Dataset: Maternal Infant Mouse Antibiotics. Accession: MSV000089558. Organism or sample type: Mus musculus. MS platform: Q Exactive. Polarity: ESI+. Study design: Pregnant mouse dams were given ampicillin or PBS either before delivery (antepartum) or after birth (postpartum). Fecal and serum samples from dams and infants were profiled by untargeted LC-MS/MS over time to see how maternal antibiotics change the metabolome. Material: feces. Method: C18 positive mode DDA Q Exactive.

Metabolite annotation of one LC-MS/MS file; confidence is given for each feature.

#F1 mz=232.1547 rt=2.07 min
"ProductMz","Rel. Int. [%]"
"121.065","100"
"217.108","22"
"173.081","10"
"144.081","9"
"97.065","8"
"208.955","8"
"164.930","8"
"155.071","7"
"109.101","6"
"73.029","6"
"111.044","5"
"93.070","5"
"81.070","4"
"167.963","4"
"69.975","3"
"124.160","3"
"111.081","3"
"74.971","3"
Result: Composition C11H22NO4+; not identified further. Confidence 0.99.
Fragment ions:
- 73.029 C3H5O2+
- 81.070 C6H9+
- 93.070 C7H9+
- 97.065 C6H9O+
- 109.101 C8H13+
- 111.044 C6H7O2+
- 121.065 C8H9O+
- 155.071 C8H11O3+
- 173.081 C8H13O4+

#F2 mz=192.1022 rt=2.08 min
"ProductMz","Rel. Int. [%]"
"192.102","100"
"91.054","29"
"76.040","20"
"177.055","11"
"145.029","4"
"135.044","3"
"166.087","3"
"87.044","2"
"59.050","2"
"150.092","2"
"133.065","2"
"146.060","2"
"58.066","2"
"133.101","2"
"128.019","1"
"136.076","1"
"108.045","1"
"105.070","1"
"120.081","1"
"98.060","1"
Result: Composition C11H14NO2+; not identified further. Confidence 0.97.
Fragment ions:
- 58.066 C3H8N+
- 59.050 C3H7O+
- 76.040 C2H6NO2+
- 87.044 C4H7O2+
- 91.054 C7H7+
- 105.070 C8H9+
- 108.045 C6H6NO+
- 133.065 C9H9O+
- 133.101 C10H13+
- 135.044 C8H7O2+
- 136.076 C8H10NO+
- 146.060 C9H8NO+
- 150.092 C9H12NO+
- 166.087 C9H12NO2+
- 192.102 C11H14NO2+ precursor

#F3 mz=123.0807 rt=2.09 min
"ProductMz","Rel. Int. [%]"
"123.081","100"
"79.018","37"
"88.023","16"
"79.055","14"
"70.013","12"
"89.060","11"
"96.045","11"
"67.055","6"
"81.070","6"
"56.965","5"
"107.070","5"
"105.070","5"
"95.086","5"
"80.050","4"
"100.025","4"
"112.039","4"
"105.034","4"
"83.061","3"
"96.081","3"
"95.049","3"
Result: Composition C8H11O+; not identified further. Possibly formed in the source. Confidence 1.00.
Fragment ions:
- 67.055 C5H7+
- 79.018 C5H3O+
- 79.055 C6H7+
- 81.070 C6H9+
- 95.049 C6H7O+
- 95.086 C7H11+
- 105.070 C8H9+
- 123.081 C8H11O+ precursor

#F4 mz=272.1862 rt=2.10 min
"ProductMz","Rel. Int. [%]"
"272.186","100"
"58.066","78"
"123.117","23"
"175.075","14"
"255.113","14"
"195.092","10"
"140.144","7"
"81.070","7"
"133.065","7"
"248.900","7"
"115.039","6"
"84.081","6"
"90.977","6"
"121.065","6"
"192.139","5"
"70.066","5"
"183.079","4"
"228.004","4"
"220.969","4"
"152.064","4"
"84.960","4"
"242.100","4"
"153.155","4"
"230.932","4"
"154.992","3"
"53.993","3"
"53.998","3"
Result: C14H26NO4+; most likely C14H25NO4 as [M+H]+. No structure assigned. Confidence 0.94.
Fragment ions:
- 58.066 C3H8N+
- 70.066 C4H8N+
- 81.070 C6H9+
- 84.081 C5H10N+
- 115.039 C5H7O3+
- 121.065 C8H9O+
- 123.117 C9H15+
- 133.065 C9H9O+
- 140.144 C9H18N+
- 192.139 C12H18NO+
- 272.186 C14H26NO4+ precursor
Chance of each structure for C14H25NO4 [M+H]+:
- 0.35 CC1(C)CC(OC(=O)CCCC(=O)O)CC(C)(C)N1
- 0.26 COC(=O)CCC(=O)OC1CC(C)(C)NC(C)(C)C1
- 0.05 CC(CC(=O)OC1CC(C)(C)NC(C)(C)C1)C(=O)O
- 0.34 none of these

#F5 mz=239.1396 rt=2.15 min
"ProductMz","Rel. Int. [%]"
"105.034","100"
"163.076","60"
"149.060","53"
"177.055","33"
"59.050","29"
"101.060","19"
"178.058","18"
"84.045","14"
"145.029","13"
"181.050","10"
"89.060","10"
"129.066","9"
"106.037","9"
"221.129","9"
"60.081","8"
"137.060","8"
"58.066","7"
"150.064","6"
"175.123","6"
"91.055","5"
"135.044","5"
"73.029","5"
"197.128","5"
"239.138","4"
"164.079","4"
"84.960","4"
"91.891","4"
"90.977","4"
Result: C12H19N2O3+; most likely C12H15NO3 as [M+NH4]+. No structure assigned. Confidence 0.94.
Fragment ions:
- 58.066 C3H8N+
- 59.050 C3H7O+
- 60.081 C3H10N+
- 73.029 C3H5O2+
- 84.045 C4H6NO+
- 91.055 C7H7+
- 101.060 C5H9O2+
- 105.034 C7H5O+
- 129.066 C5H9N2O2+
- 135.044 C8H7O2+
- 137.060 C8H9O2+
- 149.060 C9H9O2+
- 163.076 C10H11O2+
- 175.123 C11H15N2+
- 197.128 C10H17N2O2+
- 221.129 C12H17N2O2+
- 239.138 C12H19N2O3+ precursor

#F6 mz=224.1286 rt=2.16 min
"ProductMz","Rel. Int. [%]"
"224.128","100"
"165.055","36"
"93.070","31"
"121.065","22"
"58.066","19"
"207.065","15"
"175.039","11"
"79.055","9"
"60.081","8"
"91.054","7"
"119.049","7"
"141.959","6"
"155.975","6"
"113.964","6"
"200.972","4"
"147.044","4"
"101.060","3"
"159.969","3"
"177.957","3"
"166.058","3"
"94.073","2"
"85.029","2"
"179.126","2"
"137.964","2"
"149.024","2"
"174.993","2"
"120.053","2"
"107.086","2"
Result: Composition C12H18NO3+; not identified further. Confidence 1.00.
Fragment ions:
- 58.066 C3H8N+
- 60.081 C3H10N+
- 79.055 C6H7+
- 85.029 C4H5O2+
- 91.054 C7H7+
- 93.070 C7H9+
- 101.060 C5H9O2+
- 107.086 C8H11+
- 119.049 C8H7O+
- 121.065 C8H9O+
- 147.044 C9H7O2+
- 165.055 C9H9O3+
- 224.128 C12H18NO3+ precursor

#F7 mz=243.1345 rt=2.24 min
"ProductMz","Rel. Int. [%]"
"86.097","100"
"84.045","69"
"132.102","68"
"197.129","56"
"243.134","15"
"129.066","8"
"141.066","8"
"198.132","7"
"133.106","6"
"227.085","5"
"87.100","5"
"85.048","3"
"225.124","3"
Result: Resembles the [M+H]+ spectrum of Pyroglutamylvaline (CC(C)C(NC(=O)C1CCC(=O)N1)C(=O)O, m/z 229.1183); the precursor differs by +CH2. (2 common, 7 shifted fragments) Ion C11H19N2O4+, neutral C11H18N2O4. Probably one more CH2 (methylated form or homolog); the site is not known. The link is tentative.
Fragment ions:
- 84.045 C4H6NO+
- 86.097 C5H12N+
- 129.066 C5H9N2O2+
- 132.102 C6H14NO2+
- 197.129 C10H17N2O2+
- 225.124 C11H17N2O3+
- 243.134 C11H19N2O4+ precursor

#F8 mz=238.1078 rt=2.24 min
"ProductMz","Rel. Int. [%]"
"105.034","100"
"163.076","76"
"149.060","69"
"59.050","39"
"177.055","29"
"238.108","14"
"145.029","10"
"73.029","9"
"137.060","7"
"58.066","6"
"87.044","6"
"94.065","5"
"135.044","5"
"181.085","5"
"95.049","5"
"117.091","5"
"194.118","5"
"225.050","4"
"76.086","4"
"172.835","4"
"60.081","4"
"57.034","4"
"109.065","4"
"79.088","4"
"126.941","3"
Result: Composition C12H16NO4+; not identified further. Confidence 0.96.
Fragment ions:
- 58.066 C3H8N+
- 59.050 C3H7O+
- 73.029 C3H5O2+
- 87.044 C4H7O2+
- 94.065 C6H8N+
- 95.049 C6H7O+
- 105.034 C7H5O+
- 117.091 C6H13O2+
- 135.044 C8H7O2+
- 137.060 C8H9O2+
- 145.029 C9H5O2+
- 149.060 C9H9O2+
- 163.076 C10H11O2+
- 177.055 C10H9O3+
- 194.118 C11H16NO2+
- 238.108 C12H16NO4+ precursor

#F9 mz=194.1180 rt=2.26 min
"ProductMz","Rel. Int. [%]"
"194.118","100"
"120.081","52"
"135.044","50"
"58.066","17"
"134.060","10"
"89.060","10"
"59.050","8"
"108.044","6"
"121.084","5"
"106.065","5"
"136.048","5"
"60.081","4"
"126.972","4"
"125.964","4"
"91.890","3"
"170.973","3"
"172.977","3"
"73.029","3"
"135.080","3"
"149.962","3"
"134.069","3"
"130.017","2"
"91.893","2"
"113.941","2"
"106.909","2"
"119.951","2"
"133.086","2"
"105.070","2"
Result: C11H16NO2+; most likely C11H15NO2 as [M+H]+. No structure assigned. Confidence 0.90.
Fragment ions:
- 58.066 C3H8N+
- 59.050 C3H7O+
- 60.081 C3H10N+
- 73.029 C3H5O2+
- 106.065 C7H8N+
- 108.044 C6H6NO+
- 120.081 C8H10N+
- 134.060 C8H8NO+
- 135.044 C8H7O2+
- 135.080 C9H11O+
- 194.118 C11H16NO2+ precursor

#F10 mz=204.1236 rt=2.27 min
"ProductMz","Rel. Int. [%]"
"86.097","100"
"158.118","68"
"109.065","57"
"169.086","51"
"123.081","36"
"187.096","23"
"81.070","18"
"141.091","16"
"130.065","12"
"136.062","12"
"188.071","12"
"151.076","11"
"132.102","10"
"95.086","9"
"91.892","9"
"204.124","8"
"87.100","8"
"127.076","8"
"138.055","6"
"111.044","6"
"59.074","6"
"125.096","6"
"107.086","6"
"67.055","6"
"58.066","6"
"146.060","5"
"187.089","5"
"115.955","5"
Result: Composition C9H18NO4+; not identified further. Likely class: Carboxylic acids and derivatives. Confidence 1.00.
Fragment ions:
- 58.066 C3H8N+
- 67.055 C5H7+
- 81.070 C6H9+
- 86.097 C5H12N+
- 95.086 C7H11+
- 107.086 C8H11+
- 109.065 C7H9O+
- 111.044 C6H7O2+
- 123.081 C8H11O+
- 125.096 C8H13O+
- 127.076 C7H11O2+
- 132.102 C6H14NO2+
- 138.055 C7H8NO2+
- 141.091 C8H13O2+
- 151.076 C9H11O2+
- 158.118 C8H16NO2+
- 169.086 C9H13O3+
- 187.096 C9H15O4+
- 204.124 C9H18NO4+ precursor

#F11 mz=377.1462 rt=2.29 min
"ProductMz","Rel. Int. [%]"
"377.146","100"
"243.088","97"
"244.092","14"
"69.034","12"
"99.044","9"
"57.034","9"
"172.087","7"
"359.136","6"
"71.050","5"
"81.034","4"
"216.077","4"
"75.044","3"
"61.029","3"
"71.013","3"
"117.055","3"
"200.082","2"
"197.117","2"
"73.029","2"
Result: [M+H]+ of Riboflavin (C17H20N4O6); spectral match. c12cc(C)c(C)cc1nc1c(=O)[nH]c(=O)nc-1n2CC(O)C(O)C(O)CO.
Fragment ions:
- 57.034 C3H5O+
- 61.029 C2H5O2+
- 69.034 C4H5O+
- 71.013 C3H3O2+
- 71.050 C4H7O+
- 73.029 C3H5O2+
- 75.044 C3H7O2+
- 81.034 C5H5O+
- 99.044 C5H7O2+
- 117.055 C5H9O3+
- 172.087 C10H10N3+
- 200.082 C11H10N3O+
- 216.077 C11H10N3O2+
- 243.088 C12H11N4O2+ from *n1c2nc(=O)[nH]c(=O)c-2nc2cc(C)c(C)cc21
- 359.136 C17H19N4O5+
- 377.146 C17H21N4O6+ precursor

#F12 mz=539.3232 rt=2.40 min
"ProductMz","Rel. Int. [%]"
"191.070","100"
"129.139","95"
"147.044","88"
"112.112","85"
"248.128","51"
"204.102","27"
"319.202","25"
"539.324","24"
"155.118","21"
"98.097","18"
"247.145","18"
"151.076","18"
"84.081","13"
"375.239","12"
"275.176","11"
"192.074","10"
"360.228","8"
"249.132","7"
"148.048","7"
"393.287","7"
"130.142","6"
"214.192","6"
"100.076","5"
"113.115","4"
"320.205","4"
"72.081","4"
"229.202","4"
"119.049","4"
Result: C30H43N4O5+; most likely C30H42N4O5 as [M+H]+. No structure assigned. Confidence 0.97.
Fragment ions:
- 72.081 C4H10N+
- 84.081 C5H10N+
- 98.097 C6H12N+
- 100.076 C5H10NO+
- 112.112 C7H14N+
- 129.139 C7H17N2+
- 147.044 C9H7O2+
- 151.076 C9H11O2+
- 155.118 C8H15N2O+
- 191.070 C11H11O3+
- 204.102 C12H14NO2+
- 214.192 C11H24N3O+
- 229.202 C11H25N4O+
- 247.145 C14H19N2O2+
- 248.128 C14H18NO3+
- 275.176 C16H23N2O2+
- 319.202 C18H27N2O3+
- 360.228 C20H30N3O3+
- 375.239 C20H31N4O3+
- 393.287 C21H37N4O3+
- 539.324 C30H43N4O5+ precursor
Chance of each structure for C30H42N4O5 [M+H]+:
- 0.13 COc1ccc(C=CC(=O)N2CCCCNCCCNC(c3ccc(O)cc3)CC(=O)NCCC2)cc1OC (in silico)
- 0.87 none of these

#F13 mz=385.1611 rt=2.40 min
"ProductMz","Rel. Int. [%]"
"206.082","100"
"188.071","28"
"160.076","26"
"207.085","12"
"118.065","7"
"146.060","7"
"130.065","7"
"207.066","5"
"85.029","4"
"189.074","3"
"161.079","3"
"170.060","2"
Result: C17H25N2O8+; most likely C17H21NO8 as [M+NH4]+. No structure assigned. Likely class: Indoles and derivatives. Confidence 0.99.
Fragment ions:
- 118.065 C8H8N+
- 130.065 C9H8N+
- 146.060 C9H8NO+
- 160.076 C10H10NO+
- 188.071 C11H10NO2+
- 206.082 C11H12NO3+
- 207.066 C11H11O4+
Chance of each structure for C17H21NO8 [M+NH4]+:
- 0.12 O=C(O)C(Cc1c[nH]c2ccccc12)OC1OC(CO)C(O)C(O)C1O (in silico)
- 0.88 none of these

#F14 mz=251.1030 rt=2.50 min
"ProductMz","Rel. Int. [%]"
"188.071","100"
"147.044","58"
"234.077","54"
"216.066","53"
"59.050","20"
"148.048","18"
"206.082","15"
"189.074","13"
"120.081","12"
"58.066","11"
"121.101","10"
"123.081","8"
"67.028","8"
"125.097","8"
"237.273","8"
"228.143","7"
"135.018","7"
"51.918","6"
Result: C12H15N2O4+; most likely C12H11NO4 as [M+NH4]+. No structure assigned. Confidence 0.94.
Fragment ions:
- 58.066 C3H8N+
- 59.050 C3H7O+
- 67.028 C3H3N2+
- 120.081 C8H10N+
- 121.101 C9H13+
- 123.081 C8H11O+
- 125.097 C8H13O+
- 147.044 C9H7O2+
- 188.071 C11H10NO2+
- 206.082 C11H12NO3+
- 216.066 C12H10NO3+
- 234.077 C12H12NO4+

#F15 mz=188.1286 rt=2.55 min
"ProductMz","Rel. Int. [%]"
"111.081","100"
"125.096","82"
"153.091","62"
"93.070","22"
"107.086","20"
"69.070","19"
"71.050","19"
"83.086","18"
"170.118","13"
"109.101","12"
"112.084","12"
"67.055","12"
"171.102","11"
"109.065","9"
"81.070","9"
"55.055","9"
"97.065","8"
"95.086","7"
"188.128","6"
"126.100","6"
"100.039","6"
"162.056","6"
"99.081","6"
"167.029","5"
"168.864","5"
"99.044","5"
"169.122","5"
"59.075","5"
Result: C9H18NO3+; most likely C9H14O3 as [M+NH4]+. No structure assigned. Confidence 0.91.
Fragment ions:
- 55.055 C4H7+
- 67.055 C5H7+
- 69.070 C5H9+
- 71.050 C4H7O+
- 81.070 C6H9+
- 83.086 C6H11+
- 93.070 C7H9+
- 95.086 C7H11+
- 97.065 C6H9O+
- 99.044 C5H7O2+
- 99.081 C6H11O+
- 107.086 C8H11+
- 109.065 C7H9O+
- 109.101 C8H13+
- 111.081 C7H11O+
- 125.096 C8H13O+
- 153.091 C9H13O2+
- 170.118 C9H16NO2+
- 171.102 C9H15O3+
- 188.128 C9H18NO3+ precursor
Chance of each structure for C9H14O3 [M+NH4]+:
- 0.06 5-acetyl-4,4,5-trimethyloxolan-2-one, CC(=O)C1(C)OC(=O)CC1(C)C
- 0.04 7-acetyl-7-methyloxepan-2-one, CC(=O)C1(C)CCCCC(=O)O1
- 0.90 none of these

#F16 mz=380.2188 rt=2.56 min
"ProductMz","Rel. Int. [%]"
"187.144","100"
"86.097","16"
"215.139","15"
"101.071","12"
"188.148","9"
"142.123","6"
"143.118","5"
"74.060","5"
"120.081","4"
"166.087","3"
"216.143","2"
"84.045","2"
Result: C19H30N3O5+; most likely C19H29N3O5 as [M+H]+. No structure assigned. Confidence 1.00.
Fragment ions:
- 74.060 C3H8NO+
- 86.097 C5H12N+
- 101.071 C4H9N2O+
- 142.123 C8H16NO+
- 143.118 C7H15N2O+
- 187.144 C9H19N2O2+
- 215.139 C10H19N2O3+
Chance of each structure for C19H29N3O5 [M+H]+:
- 0.44 Thr-Ile-Phe, CCC(C)C(NC(=O)C(N)C(C)O)C(=O)NC(Cc1ccccc1)C(=O)O
- 0.07 Thr-Leu-Phe, CC(C)CC(NC(=O)C(N)C(C)O)C(=O)NC(Cc1ccccc1)C(=O)O
- 0.49 none of these

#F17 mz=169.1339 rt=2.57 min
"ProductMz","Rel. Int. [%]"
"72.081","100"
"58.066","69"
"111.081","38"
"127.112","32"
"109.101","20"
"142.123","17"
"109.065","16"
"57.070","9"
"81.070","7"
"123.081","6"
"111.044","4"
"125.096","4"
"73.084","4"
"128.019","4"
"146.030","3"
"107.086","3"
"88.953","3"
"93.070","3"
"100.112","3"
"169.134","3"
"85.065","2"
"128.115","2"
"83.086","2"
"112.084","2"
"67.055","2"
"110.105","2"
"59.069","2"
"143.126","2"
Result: C9H17N2O+; most likely C9H16N2O as [M+H]+. No structure assigned. Confidence 0.92.
Fragment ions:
- 57.070 C4H9+
- 58.066 C3H8N+
- 72.081 C4H10N+
- 81.070 C6H9+
- 109.065 C7H9O+
- 109.101 C8H13+
- 111.081 C7H11O+
- 123.081 C8H11O+
- 125.096 C8H13O+
- 127.112 C8H15O+
- 142.123 C8H16NO+
- 169.134 C9H17N2O+ precursor

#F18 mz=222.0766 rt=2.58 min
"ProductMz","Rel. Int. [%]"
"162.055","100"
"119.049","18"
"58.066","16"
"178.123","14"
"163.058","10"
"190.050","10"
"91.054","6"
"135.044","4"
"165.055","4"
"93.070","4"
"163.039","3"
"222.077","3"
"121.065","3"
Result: Tentative composition C11H12NO4+. Confidence 0.81.
Fragment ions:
- 58.066 C3H8N+
- 91.054 C7H7+
- 119.049 C8H7O+
- 135.044 C8H7O2+
- 162.055 C9H8NO2+
- 190.050 C10H8NO3+
- 222.077 C11H12NO4+ precursor
Chance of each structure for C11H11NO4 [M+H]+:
- 0.11 Methyl 5-hydroxyoxindole-3-acetate, COC(=O)CC1C(=O)Nc2ccc(O)cc21
- 0.89 none of these

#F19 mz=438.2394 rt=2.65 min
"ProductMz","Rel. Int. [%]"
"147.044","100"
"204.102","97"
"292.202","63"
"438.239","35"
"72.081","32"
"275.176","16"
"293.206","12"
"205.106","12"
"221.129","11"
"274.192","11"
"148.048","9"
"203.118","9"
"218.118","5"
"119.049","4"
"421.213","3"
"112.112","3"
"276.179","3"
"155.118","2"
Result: C25H31N3O4, seen as [M+H]+. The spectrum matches Dicoumaroyl Spermidine, O=C(C=Cc1ccc(O)cc1)NCCCCNCCCNC(=O)C=Cc1ccc(O)cc1 (MSI level 2).
Fragment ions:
- 72.081 C4H10N+
- 119.049 C8H7O+ from *C=Cc1ccc(O)cc1
- 147.044 C9H7O2+ coumaroyl acylium
- 203.118 C12H15N2O+
- 204.102 C12H14NO2+ from *CCCNC(=O)C=Cc1ccc(O)cc1
- 221.129 C12H17N2O2+ from *NCCCNC(=O)C=Cc1ccc(O)cc1
- 274.192 C16H24N3O+
- 275.176 C16H23N2O2+
- 292.202 C16H26N3O2+
- 421.213 C25H29N2O4+
- 438.239 C25H32N3O4+ precursor

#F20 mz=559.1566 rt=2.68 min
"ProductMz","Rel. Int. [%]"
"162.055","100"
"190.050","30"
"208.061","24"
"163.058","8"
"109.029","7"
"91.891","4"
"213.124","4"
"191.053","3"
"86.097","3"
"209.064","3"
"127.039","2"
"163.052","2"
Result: Unknown.

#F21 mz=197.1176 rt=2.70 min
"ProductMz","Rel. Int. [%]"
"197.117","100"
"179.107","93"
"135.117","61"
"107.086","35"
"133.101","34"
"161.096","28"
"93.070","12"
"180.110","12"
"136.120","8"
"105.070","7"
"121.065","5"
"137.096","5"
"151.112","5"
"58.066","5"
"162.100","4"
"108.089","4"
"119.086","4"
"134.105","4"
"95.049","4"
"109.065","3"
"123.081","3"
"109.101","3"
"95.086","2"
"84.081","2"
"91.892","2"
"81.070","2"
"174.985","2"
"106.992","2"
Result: Loliolide, C11H16O3, [M+H]+, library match (level 2). SMILES C1=C2C(C)(C)CC(O)CC2(C)OC1=O.
Fragment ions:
- 81.070 C6H9+
- 93.070 C7H9+
- 95.049 C6H7O+
- 95.086 C7H11+
- 105.070 C8H9+
- 107.086 C8H11+
- 109.065 C7H9O+
- 109.101 C8H13+
- 119.086 C9H11+
- 121.065 C8H9O+
- 123.081 C8H11O+
- 133.101 C10H13+
- 135.117 C10H15+
- 137.096 C9H13O+
- 151.112 C10H15O+
- 161.096 C11H13O+
- 179.107 C11H15O2+
- 197.117 C11H17O3+ precursor

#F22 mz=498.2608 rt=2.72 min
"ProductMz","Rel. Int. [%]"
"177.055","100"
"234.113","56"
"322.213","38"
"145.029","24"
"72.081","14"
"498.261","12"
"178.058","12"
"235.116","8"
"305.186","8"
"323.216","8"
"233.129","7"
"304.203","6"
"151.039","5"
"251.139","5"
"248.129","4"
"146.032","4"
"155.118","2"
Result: Level 2: Di-feruloyl-spermidine | C27H35N3O6 | [M+H]+ | COc1cc(C=CC(=O)NCCCCNCCCNC(=O)C=Cc2ccc(O)c(OC)c2)ccc1O.
Fragment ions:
- 145.029 C9H5O2+
- 177.055 C10H9O3+ feruloyl acylium
- 234.113 C13H16NO3+ from *CCCNC(=O)C=Cc1ccc(O)c(OC)c1
- 305.186 C17H25N2O3+
- 322.213 C17H28N3O3+
- 498.261 C27H36N3O6+ precursor
